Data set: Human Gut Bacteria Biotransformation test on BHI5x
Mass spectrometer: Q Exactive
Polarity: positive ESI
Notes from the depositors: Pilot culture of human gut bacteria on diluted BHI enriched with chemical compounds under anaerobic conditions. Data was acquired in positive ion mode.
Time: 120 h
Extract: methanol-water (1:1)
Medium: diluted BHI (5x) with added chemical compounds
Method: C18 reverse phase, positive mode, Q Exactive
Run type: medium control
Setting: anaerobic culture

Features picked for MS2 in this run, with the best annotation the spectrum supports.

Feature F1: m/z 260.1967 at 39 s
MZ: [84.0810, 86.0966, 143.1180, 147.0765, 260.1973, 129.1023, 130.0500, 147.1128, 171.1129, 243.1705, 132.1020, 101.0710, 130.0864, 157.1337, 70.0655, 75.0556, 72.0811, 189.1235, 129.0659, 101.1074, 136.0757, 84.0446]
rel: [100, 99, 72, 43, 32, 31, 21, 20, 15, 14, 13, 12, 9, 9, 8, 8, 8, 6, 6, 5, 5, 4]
assignment: ["C5H10N+ loss of C7H16N2O3", "C5H12N+ loss of C7H14N2O3", "C7H15N2O+ loss of C5H11NO2", "C5H11N2O3+ loss of C7H15N", "precursor", "C6H13N2O+ loss of C6H13NO2", "C5H8NO3+ loss of C7H18N2", "C6H15N2O2+ loss of C6H11NO", "C8H15N2O2+ loss of C4H11NO", "C12H23N2O3+ loss of NH3", "C6H14NO2+ loss of C6H12N2O", "C4H9N2O+ loss of C8H17NO2", "C6H12NO2+ loss of C6H14N2O", "C8H17N2O+ loss of C4H9NO2", "C4H8N+ loss of C8H18N2O3", "C2H7N2O+ loss of C10H19NO2", "C4H10N+ loss of C8H16N2O3", "C8H17N2O3+ loss of C4H9N", "C5H9N2O2+ loss of C7H17NO", "C5H13N2+ loss of C7H13NO3", "C8H10NO+ loss of C4H16N2O2", "C4H6NO+ loss of C8H20N2O2"]
Ion C12H26N3O3+, likely [M+H]+ of C12H25N3O3; structure open. Class: Carboxylic acids and derivatives.
Candidates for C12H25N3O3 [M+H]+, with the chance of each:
- isoleucyl-lysine, CCC(C)C(N)C(=O)NC(CCCCN)C(=O)O 0.17
- leucyllysine, CC(C)CC(N)C(=O)NC(CCCCN)C(=O)O 0.10
- H-Lys-Leu-OH, CC(C)CC(NC(=O)C(N)CCCCN)C(=O)O 0.04
- Lysyl-Isoleucine, CCC(C)C(NC(=O)C(N)CCCCN)C(=O)O 0.04
- other 0.65

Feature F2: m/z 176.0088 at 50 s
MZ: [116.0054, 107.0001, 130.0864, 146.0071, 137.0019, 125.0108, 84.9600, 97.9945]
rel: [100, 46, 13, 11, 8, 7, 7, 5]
Unknown.

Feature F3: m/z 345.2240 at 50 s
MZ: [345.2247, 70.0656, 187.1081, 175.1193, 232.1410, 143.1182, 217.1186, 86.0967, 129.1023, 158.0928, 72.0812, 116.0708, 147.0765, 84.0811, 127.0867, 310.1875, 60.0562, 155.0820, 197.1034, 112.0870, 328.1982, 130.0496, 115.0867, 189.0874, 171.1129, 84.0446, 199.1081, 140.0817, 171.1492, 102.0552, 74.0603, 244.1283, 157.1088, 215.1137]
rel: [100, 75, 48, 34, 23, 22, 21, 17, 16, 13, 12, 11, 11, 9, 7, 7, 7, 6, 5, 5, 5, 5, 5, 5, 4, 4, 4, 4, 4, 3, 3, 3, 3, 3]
assignment: ["precursor", "C4H8N+", "C8H15N2O3+ loss of C6H14N4O", "C6H15N4O2+ loss of C8H14N2O2", "C8H18N5O3+ loss of C6H11NO", "C7H15N2O+", "C9H17N2O4+ loss of C5H12N4", "C5H12N+", "C6H13N2O+", "C6H12N3O2+ loss of C8H17N3O2", "C4H10N+", "C5H10NO2+", "C5H11N2O3+ loss of C9H18N4O", "C5H10N+", "C6H11N2O+", "C14H24N5O3+ loss of H2O + NH3", null, "C7H11N2O2+ loss of C7H18N4O2", "C8H13N4O2+ loss of C6H16N2O2", "C5H10N3+", "C14H26N5O4+ loss of NH3", "C5H8NO3+", "C5H11N2O+", "C7H13N2O4+ loss of C7H16N4", "C8H15N2O2+ loss of C6H14N4O2", "C4H6NO+", "C9H15N2O3+ loss of C5H14N4O", "C6H10N3O+", "C9H19N2O+ loss of C5H10N4O3", "C4H8NO2+", "C3H8NO+", null, "C6H13N4O+ loss of C8H16N2O3", "C8H15N4O3+ loss of C6H14N2O"]
Ion C14H29N6O4+, likely [M+H]+ of C14H28N6O4; structure open. Class: Polypeptides.

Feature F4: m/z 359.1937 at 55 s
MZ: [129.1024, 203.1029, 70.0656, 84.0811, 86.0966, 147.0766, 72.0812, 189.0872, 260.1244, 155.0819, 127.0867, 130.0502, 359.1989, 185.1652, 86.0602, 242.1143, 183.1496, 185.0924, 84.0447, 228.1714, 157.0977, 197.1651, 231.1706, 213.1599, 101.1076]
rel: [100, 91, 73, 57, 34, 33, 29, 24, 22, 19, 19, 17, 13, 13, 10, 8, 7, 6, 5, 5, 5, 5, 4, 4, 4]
assignment: ["C6H13N2O+", "C8H15N2O4+ loss of C7H12N2O2", "C4H8N+", "C5H10N+", "C5H12N+", "C5H11N2O3+", "C4H10N+", "C7H13N2O4+ loss of C8H14N2O2", "C10H18N3O5+ loss of C5H9NO", "C7H11N2O2+", "C6H11N2O+", "C5H8NO3+", null, "C10H21N2O+ loss of C5H6N2O5", "C4H8NO+", "C10H16N3O4+ loss of C5H11NO2", "C10H19N2O+ loss of C5H8N2O5", "C8H13N2O3+ loss of C7H14N2O3", "C4H6NO+", "C11H22N3O2+ loss of C4H5NO4", "C7H13N2O2+", "C11H21N2O+ loss of C4H6N2O5", "C11H23N2O3+ loss of C4H4N2O3", "C11H21N2O2+ loss of C4H6N2O4", "C5H13N2+"]
Ion C15H27N4O6+, likely [M+H]+ of C15H26N4O6; structure open. Class: Polypeptides.
Candidates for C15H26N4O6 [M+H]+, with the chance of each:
- CC(C)C(N)C(=O)NCC(=O)N1CCCC1C(=O)NC(CO)C(=O)O (in silico) 0.15
- CC(C)C(NC(=O)CN)C(=O)N1CCCC1C(=O)NC(CO)C(=O)O (in silico) 0.03
- other 0.82

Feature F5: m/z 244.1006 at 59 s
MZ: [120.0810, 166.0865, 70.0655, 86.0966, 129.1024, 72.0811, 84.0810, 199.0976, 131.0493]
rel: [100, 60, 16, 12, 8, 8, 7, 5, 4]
assignment: ["C8H10N+ loss of C3H8O3S", "C9H12NO2+ loss of C2H6OS", "C4H8N+ loss of C7H10O3S", "C5H12N+ loss of C6H6O3S", null, "C4H10N+ loss of C7H8O3S", "C5H10N+ loss of C6H8O3S", null, "C9H7O+ loss of C2H11NO2S"]
C11H18NO3S+ fits the precursor and fragments; [M+H]+ of C11H17NO3S. Structure not assigned.

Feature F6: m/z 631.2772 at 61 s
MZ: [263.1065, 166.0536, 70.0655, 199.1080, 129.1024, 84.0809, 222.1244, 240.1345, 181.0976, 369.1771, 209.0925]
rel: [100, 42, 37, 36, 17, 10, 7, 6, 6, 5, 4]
assignment: [null, "C5H12NO3S+", "C4H8N+", "C9H15N2O3+", "C6H13N2O+", "C5H10N+", "C11H16N3O2+", "C11H18N3O3+", "C9H13N2O2+", null, "C10H13N2O3+"]
Ion C26H43N6O10S+, likely [M+H]+ of C26H42N6O10S; structure open.
Candidates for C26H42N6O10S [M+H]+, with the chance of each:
- CS(=O)CCC(NC(=O)C1CCCN1C(=O)C(CCC(=O)O)NC(=O)C(CCCCN)NC(=O)C1CCC(=O)N1)C(=O)O (in silico) 0.21
- other 0.79

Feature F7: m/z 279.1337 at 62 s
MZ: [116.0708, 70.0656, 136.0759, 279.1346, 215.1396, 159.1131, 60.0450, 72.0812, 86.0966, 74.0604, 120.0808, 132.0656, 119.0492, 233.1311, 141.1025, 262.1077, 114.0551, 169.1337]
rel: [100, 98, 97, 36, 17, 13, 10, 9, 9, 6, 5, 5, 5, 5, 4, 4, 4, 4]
assignment: ["C5H10NO2+ loss of C9H9NO2", "C4H8N+", "C8H10NO+ loss of C6H9NO3", "precursor", null, "C7H15N2O2+ loss of C7H4O2", "C2H6NO+", "C4H10N+", "C5H12N+ loss of C9H7NO4", "C3H8NO+", "C8H10N+ loss of C6H9NO4", "C5H10NO3+ loss of C9H9NO", "C8H7O+ loss of C6H12N2O3", null, "C7H13N2O+ loss of C7H6O3", "C14H16NO4+ loss of NH3", "C5H8NO2+ loss of C9H11NO2", null]
Ion C14H19N2O4+, likely [M+H]+ of C14H18N2O4; structure open. Class: Carboxylic acids and derivatives.
Candidates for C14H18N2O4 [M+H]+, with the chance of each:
- tyrosyl-proline, NC(Cc1ccc(O)cc1)C(=O)N1CCCC1C(=O)O 0.30
- prolyltyrosine, O=C(O)C(Cc1ccc(O)cc1)NC(=O)C1CCCN1 0.12
- other 0.58

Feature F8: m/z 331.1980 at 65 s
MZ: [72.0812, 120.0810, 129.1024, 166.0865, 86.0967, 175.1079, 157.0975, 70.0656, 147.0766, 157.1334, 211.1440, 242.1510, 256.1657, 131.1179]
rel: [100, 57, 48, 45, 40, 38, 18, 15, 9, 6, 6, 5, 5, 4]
assignment: ["C4H10N+", "C8H10N+", "C6H13N2O+", "C9H12NO2+ loss of C5H15N3O3", "C5H12N+", "C7H15N2O3+ loss of C7H12N2O2", "C7H13N2O2+ loss of C7H14N2O3", "C4H8N+", "C5H11N2O3+ loss of C9H16N2O2", "C8H17N2O+ loss of C6H10N2O4", "C11H19N2O2+ loss of C3H8N2O3", "C11H20N3O3+ loss of C3H7NO2", "C12H22N3O3+ loss of C2H5NO2", "C6H15N2O+"]
Ion C14H27N4O5+, likely [M+H]+ of C14H26N4O5; structure open.

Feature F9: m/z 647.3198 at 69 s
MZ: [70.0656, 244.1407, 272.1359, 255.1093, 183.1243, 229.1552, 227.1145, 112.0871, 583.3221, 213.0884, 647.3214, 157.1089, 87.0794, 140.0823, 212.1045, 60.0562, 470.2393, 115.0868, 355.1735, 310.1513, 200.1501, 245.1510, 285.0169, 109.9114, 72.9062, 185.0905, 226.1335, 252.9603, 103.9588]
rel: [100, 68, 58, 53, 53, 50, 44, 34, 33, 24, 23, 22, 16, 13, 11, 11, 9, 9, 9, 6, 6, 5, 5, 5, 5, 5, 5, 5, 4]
assignment: ["C4H8N+", "C9H18N5O3+", "C10H18N5O4+", "C10H15N4O4+", "C8H15N4O+", "C11H21N2O3+", "C9H15N4O3+", "C5H10N3+", null, null, "precursor", "C6H13N4O+", null, "C6H10N3O+", null, null, null, "C5H11N2O+", null, null, "C8H18N5O+", "C12H17N6+", null, null, null, null, null, null, null]
Composition C26H47N8O9S+; not identified further.

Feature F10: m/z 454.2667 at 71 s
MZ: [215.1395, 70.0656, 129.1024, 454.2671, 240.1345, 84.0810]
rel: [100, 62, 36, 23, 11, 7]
assignment: ["C10H19N2O3+", "C4H8N+", "C6H13N2O+", "precursor", "C11H18N3O3+", "C5H10N+"]
Ion C21H36N5O6+, likely [M+H]+ of C21H35N5O6; structure open. Class: Polypeptides.
Candidates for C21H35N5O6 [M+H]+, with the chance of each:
- CC(C)C(NC(=O)C1CCCN1C(=O)C(CCCCN)NC(=O)C1CCC(=O)N1)C(=O)O (in silico) 0.21
- other 0.79

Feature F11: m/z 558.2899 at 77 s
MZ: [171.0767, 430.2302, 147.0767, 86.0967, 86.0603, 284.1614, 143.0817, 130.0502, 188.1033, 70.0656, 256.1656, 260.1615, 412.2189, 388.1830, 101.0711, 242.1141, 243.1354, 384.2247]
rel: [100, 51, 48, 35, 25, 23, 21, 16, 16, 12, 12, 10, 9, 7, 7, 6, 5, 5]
assignment: ["C7H11N2O3+", "C18H32N5O7+ loss of C5H8N2O2", "C5H11N2O3+", "C5H12N+", "C4H8NO+", null, "C6H11N2O2+", "C5H8NO3+", "C7H14N3O3+", "C4H8N+", "C12H22N3O3+", null, "C18H30N5O6+ loss of C5H10N2O3", "C15H26N5O7+ loss of C8H14N2O2", "C4H9N2O+", "C10H16N3O4+", "C12H15N6+", null]
Ion C23H40N7O9+, likely [M+H]+ of C23H39N7O9; structure open. Class: Carboxylic acids and derivatives.

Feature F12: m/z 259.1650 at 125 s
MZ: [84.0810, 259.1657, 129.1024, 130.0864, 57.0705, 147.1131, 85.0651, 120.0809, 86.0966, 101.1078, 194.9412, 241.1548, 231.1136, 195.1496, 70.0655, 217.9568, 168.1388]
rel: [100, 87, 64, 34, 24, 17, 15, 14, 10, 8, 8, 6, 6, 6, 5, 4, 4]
assignment: ["C5H10N+ loss of C7H13NO4", "precursor", "C6H13N2O+ loss of C6H10O3", "C6H12NO2+ loss of C6H11NO2", null, "C6H15N2O2+ loss of C6H8O2", "C5H9O+ loss of C7H14N2O3", null, "C5H12N+ loss of C7H11NO4", "C5H13N2+ loss of C7H10O4", null, "C12H21N2O3+ loss of H2O", null, null, "C4H8N+ loss of C8H15NO4", null, null]
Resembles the [M+H]+ spectrum of a known compound (CCCC=CC(=O)NC(CCCCN)C(=O)O, m/z 243.1703); the precursor differs by +O. That gives C12H22N2O4 ([M+H]+). The scaffold is a hypothesis.

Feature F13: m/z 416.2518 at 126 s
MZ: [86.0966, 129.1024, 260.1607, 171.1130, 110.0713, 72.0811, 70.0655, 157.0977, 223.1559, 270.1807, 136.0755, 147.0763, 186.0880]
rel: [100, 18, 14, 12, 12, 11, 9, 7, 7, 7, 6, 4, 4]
assignment: ["C5H12N+", "C6H13N2O+", "C11H22N3O4+ loss of C7H12N2O2", "C8H15N2O2+", "C5H8N3+", "C4H10N+", "C4H8N+", "C7H13N2O2+", "C11H19N4O+ loss of C7H15NO5", "C13H24N3O3+ loss of C5H10N2O3", "C8H10NO+", "C5H11N2O3+", "C7H12N3O3+"]
Ion C18H34N5O6+, likely [M+H]+ of C18H33N5O6; structure open. Class: Polypeptides.

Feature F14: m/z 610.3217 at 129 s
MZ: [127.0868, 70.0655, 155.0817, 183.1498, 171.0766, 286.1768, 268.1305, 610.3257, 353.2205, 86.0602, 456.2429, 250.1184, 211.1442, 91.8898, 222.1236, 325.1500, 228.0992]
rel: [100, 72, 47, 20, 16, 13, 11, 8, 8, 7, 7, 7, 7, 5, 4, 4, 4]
assignment: ["C6H11N2O+", "C4H8N+", "C7H11N2O2+", "C10H19N2O+", "C7H11N2O3+", null, null, "precursor", null, "C4H8NO+", "C15H34N7O9+ loss of C12H10", "C12H16N3O3+", "C11H19N2O2+", null, "C11H16N3O2+", null, "C10H10N7+"]
Ion C27H44N7O9+, likely [M+H]+ of C27H43N7O9; structure open. Class: Polypeptides.
Candidates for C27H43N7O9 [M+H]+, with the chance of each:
- CC(C)CC(NC(=O)C1CCCN1C(=O)CNC(=O)C1CC(O)CN1C(=O)C1CCCN1C(=O)CN)C(=O)NCC(=O)O (in silico) 0.18
- other 0.82

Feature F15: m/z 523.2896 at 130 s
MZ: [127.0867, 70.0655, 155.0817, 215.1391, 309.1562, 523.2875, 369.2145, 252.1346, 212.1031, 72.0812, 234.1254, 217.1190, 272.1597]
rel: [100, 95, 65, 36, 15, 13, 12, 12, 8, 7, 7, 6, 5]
assignment: ["C6H11N2O+", "C4H8N+", "C7H11N2O2+", "C10H19N2O3+", "C14H21N4O4+", "precursor", "C17H29N4O5+ loss of C7H10N2O2", "C12H18N3O3+", "C9H14N3O3+", "C4H10N+", null, null, null]
Ion C24H39N6O7+, likely [M+H]+ of C24H38N6O7; structure open. Class: Polypeptides.
Candidates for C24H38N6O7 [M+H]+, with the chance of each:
- CC(C)C(NC(=O)C1CCCN1C(=O)CNC(=O)C1CCCN1C(=O)C1CCCN1C(=O)CN)C(=O)O (in silico) 0.19
- other 0.81

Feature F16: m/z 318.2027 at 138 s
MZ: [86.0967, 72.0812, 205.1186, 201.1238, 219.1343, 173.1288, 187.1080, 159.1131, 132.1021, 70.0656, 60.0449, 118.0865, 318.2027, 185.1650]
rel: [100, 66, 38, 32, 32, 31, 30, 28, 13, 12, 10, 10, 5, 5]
assignment: ["C5H12N+", "C4H10N+", "C8H17N2O4+ loss of C6H11NO", "C9H17N2O3+ loss of C5H11NO2", "C9H19N2O4+ loss of C5H9NO", "C8H17N2O2+ loss of C6H11NO3", "C8H15N2O3+ loss of C6H13NO2", "C7H15N2O2+ loss of C7H13NO3", "C6H14NO2+ loss of C8H14N2O3", "C4H8N+", "C2H6NO+", "C5H12NO2+", "precursor", "C10H21N2O+ loss of C4H7NO4"]
Ion C14H28N3O5+, likely [M+H]+ of C14H27N3O5; structure open. Class: Polypeptides.

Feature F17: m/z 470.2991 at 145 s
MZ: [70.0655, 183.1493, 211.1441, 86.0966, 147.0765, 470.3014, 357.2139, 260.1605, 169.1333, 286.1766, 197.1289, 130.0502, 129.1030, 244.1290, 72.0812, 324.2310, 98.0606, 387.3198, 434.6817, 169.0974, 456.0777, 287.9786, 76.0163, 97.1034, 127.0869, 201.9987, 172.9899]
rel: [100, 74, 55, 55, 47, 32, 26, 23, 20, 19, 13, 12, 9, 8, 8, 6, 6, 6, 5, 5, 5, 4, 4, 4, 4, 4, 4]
assignment: ["C4H8N+", "C10H19N2O+", "C11H19N2O2+", "C5H12N+", "C5H11N2O3+", "precursor", "C16H29N4O5+ loss of C6H11NO", "C11H22N3O4+", "C9H17N2O+", "C13H24N3O4+ loss of C9H16N2O2", "C10H17N2O2+", "C5H8NO3+", "C6H13N2O+", "C10H18N3O4+", "C4H10N+", null, "C5H8NO+", null, null, "C8H13N2O2+", null, null, null, null, "C6H11N2O+", null, null]
Ion C22H40N5O6+, likely [M+H]+ of C22H39N5O6; structure open. Class: Polypeptides.

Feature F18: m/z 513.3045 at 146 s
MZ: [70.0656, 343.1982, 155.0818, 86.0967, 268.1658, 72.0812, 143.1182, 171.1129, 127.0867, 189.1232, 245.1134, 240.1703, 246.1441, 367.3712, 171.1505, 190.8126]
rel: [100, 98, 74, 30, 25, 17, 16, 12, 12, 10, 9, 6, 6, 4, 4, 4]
assignment: ["C4H8N+", "C15H27N4O5+ loss of C8H14N2O2", "C7H11N2O2+", "C5H12N+", "C13H22N3O3+", "C4H10N+", "C7H15N2O+", "C8H15N2O2+", "C6H11N2O+", "C8H17N2O3+", "C10H17N2O5+", "C12H22N3O2+", null, null, null, null]
Ion C23H41N6O7+, likely [M+H]+ of C23H40N6O7; structure open. Class: Polypeptides.
